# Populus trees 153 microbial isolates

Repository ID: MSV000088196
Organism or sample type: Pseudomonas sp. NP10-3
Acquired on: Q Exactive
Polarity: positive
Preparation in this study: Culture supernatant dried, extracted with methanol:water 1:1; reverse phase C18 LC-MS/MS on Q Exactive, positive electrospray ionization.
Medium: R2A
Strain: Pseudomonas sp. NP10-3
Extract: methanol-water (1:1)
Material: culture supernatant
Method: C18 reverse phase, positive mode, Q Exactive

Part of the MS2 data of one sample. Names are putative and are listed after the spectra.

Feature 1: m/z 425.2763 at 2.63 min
m/z:116.0707; int:152; assignment:C5H10NO2+
m/z:153.1389; int:241; assignment:C9H17N2+
m/z:181.1338; int:249; assignment:C10H17N2O+
m/z:183.1495; int:88; assignment:C10H19N2O+
m/z:197.1287; int:83; assignment:C10H17N2O2+
m/z:209.1288; int:1000; assignment:C11H17N2O2+
m/z:211.1444; int:215; assignment:C11H19N2O2+
m/z:308.1973; int:207; assignment:C16H26N3O3+ (loss of C5H11NO2)
m/z:310.2130; int:100; assignment:C16H28N3O3+ (loss of C5H9NO2)
m/z:425.2765; int:83; assignment:precursor
Feature 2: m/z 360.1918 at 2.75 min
m/z:116.0707; int:156; assignment:C5H10NO2+
m/z:120.0809; int:77; assignment:C8H10N+
m/z:132.1021; int:126; assignment:C6H14NO2+
m/z:183.1131; int:46; assignment:C9H15N2O2+ (loss of C10H11NO2)
m/z:201.1236; int:413; assignment:C9H17N2O3+ (loss of C10H9NO)
m/z:213.1236; int:51; assignment:C10H17N2O3+ (loss of C9H9NO)
m/z:217.1339; int:1000; assignment:C13H17N2O+ (loss of C6H9NO3)
m/z:218.1376; int:59
m/z:245.1288; int:363; assignment:C14H17N2O2+ (loss of C5H9NO2)
m/z:263.1395; int:106; assignment:C14H19N2O3+ (loss of C5H7NO)
Feature 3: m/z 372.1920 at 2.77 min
m/z:128.0707; int:222; assignment:C6H10NO2+
m/z:132.0809; int:250; assignment:C9H10N+
m/z:201.1388; int:1000; assignment:C13H17N2+ (loss of C7H9NO4)
m/z:202.1422; int:71
m/z:229.1339; int:511; assignment:C14H17N2O+ (loss of C6H9NO3)
m/z:230.1374; int:37
m/z:257.1287; int:545; assignment:C15H17N2O2+ (loss of C5H9NO2)
m/z:258.1323; int:45
m/z:275.1393; int:287; assignment:C15H19N2O3+ (loss of C5H7NO)
m/z:372.1923; int:69; assignment:precursor
Feature 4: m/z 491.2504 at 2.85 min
m/z:120.0809; int:305; assignment:C8H10N+
m/z:183.1131; int:118; assignment:C9H15N2O2+
m/z:199.1079; int:158; assignment:C9H15N2O3+
m/z:217.1339; int:662; assignment:C13H17N2O+
m/z:227.1030; int:739; assignment:C10H15N2O4+
m/z:229.1187; int:371; assignment:C10H17N2O4+
m/z:245.1288; int:599; assignment:C14H17N2O2+
m/z:344.1821; int:1000; assignment:C15H26N3O6+ (loss of C9H9NO)
m/z:374.1716; int:252; assignment:C19H24N3O5+ (loss of C5H11NO2)
m/z:491.2509; int:316; assignment:precursor
Feature 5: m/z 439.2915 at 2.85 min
m/z:126.0551; int:68; assignment:C6H8NO2+
m/z:183.1494; int:532; assignment:C10H19N2O+
m/z:184.1528; int:32
m/z:187.0868; int:71; assignment:C11H11N2O+
m/z:211.1443; int:553; assignment:C11H19N2O2+
m/z:229.1550; int:424; assignment:C11H21N2O3+
m/z:230.1290; int:49; assignment:C13H16N3O+
m/z:326.2078; int:1000; assignment:C16H28N3O4+ (loss of C6H11NO)
m/z:327.2113; int:99
m/z:439.2918; int:69; assignment:precursor
Feature 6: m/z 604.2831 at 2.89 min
m/z:199.0715; int:197; assignment:C8H11N2O4+
m/z:201.1236; int:538; assignment:C9H17N2O3+
m/z:217.0823; int:259; assignment:C8H13N2O5+
m/z:229.1187; int:320; assignment:C10H17N2O4+
m/z:245.0773; int:426; assignment:C9H13N2O6+
m/z:313.1398; int:104; assignment:C14H21N2O6+
m/z:360.1043; int:1000; assignment:C13H18N3O9+
m/z:427.1831; int:112
m/z:445.1936; int:204; assignment:C18H29N4O9+ (loss of C7H13NO3)
m/z:473.1885; int:175; assignment:C19H29N4O10+ (loss of C6H13NO2)
Feature 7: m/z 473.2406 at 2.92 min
m/z:148.0606; int:204; assignment:C5H10NO4+
m/z:158.0967; int:1000; assignment:C11H12N+
m/z:185.1076; int:616; assignment:C12H13N2+
m/z:196.0759; int:313; assignment:C13H10NO+
m/z:243.1342; int:122; assignment:C11H19N2O4+
m/z:253.1186; int:168; assignment:C12H17N2O4+
m/z:271.1292; int:183; assignment:C12H19N2O5+
m/z:298.1918; int:671; assignment:C18H24N3O+ (loss of C6H9NO5)
m/z:299.1242; int:157; assignment:C13H19N2O6+ (loss of C11H14N2)
m/z:326.1869; int:182; assignment:C19H24N3O2+ (loss of C5H9NO4)
Feature 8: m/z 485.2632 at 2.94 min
m/z:102.0551; int:92; assignment:C4H8NO2+
m/z:129.1023; int:91; assignment:C6H13N2O+
m/z:130.0501; int:161; assignment:C5H8NO3+
m/z:148.0607; int:1000; assignment:C5H10NO4+
m/z:197.1288; int:216; assignment:C10H17N2O2+
m/z:225.1236; int:61; assignment:C11H17N2O3+
m/z:243.1343; int:112; assignment:C11H19N2O4+
m/z:245.1141; int:56; assignment:C10H17N2O5+
m/z:261.1451; int:797; assignment:C11H21N2O5+
m/z:338.2079; int:89; assignment:C17H28N3O4+ (loss of C5H9NO4)

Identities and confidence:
1 (425.2763): Likely formula C21H36N4O5 ([M+H]+, ion C21H37N4O5+).
2 (360.1918): Likely formula C19H25N3O4 ([M+H]+, ion C19H26N3O4+). Likely class: Polypeptides.
Structure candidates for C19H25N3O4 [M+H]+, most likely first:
- Pro-Phe-Pro, O=C(NC(Cc1ccccc1)C(=O)N1CCCC1C(=O)O)C1CCCN1: 46%
- Phe-Pro-Pro, NC(Cc1ccccc1)C(=O)N1CCCC1C(=O)N1CCCC1C(=O)O: 19%
- not listed: 35%
3 (372.1920): Likely formula C20H25N3O4 ([M+H]+, ion C20H26N3O4+). Likely class: Carboxylic acids and derivatives.
4 (491.2504): Likely formula C24H34N4O7 ([M+H]+, ion C24H35N4O7+). Likely class: Polypeptides.
Structure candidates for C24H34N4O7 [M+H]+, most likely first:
- CC(C)C(NC(=O)C(CCC(=O)O)NC(=O)C1CCCN1C(=O)C(N)Cc1ccccc1)C(=O)O (in silico): 23%
- not listed: 77%
5 (439.2915): Likely formula C22H38N4O5 ([M+H]+, ion C22H39N4O5+). Likely class: Polypeptides.
Structure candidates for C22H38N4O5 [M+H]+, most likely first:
- CC(C)CC(N)C(=O)N1CCCC1C(=O)N1CCCC1C(=O)NC(CC(C)C)C(=O)O: 9%
- CCC(C)C(N)C(=O)N1CCCC1C(=O)N1CCCC1C(=O)NC(CC(C)C)C(=O)O (in silico): 7%
- CCC(C)C(NC(=O)C1CCCN1C(=O)C1CCCN1C(=O)C(N)CC(C)C)C(=O)O (in silico): 4%
- CCC(C)C(N)C(=O)N1CCCC1C(=O)N1CCCC1C(=O)NC(C(=O)O)C(C)CC (in silico): 4%
- not listed: 76%
6 (604.2831): Likely formula C25H41N5O12 ([M+H]+, ion C25H42N5O12+). Likely class: Polypeptides.
7 (473.2406): Likely formula C24H32N4O6 ([M+H]+, ion C24H33N4O6+).
8 (485.2632): Likely formula C22H36N4O8 ([M+H]+, ion C22H37N4O8+).
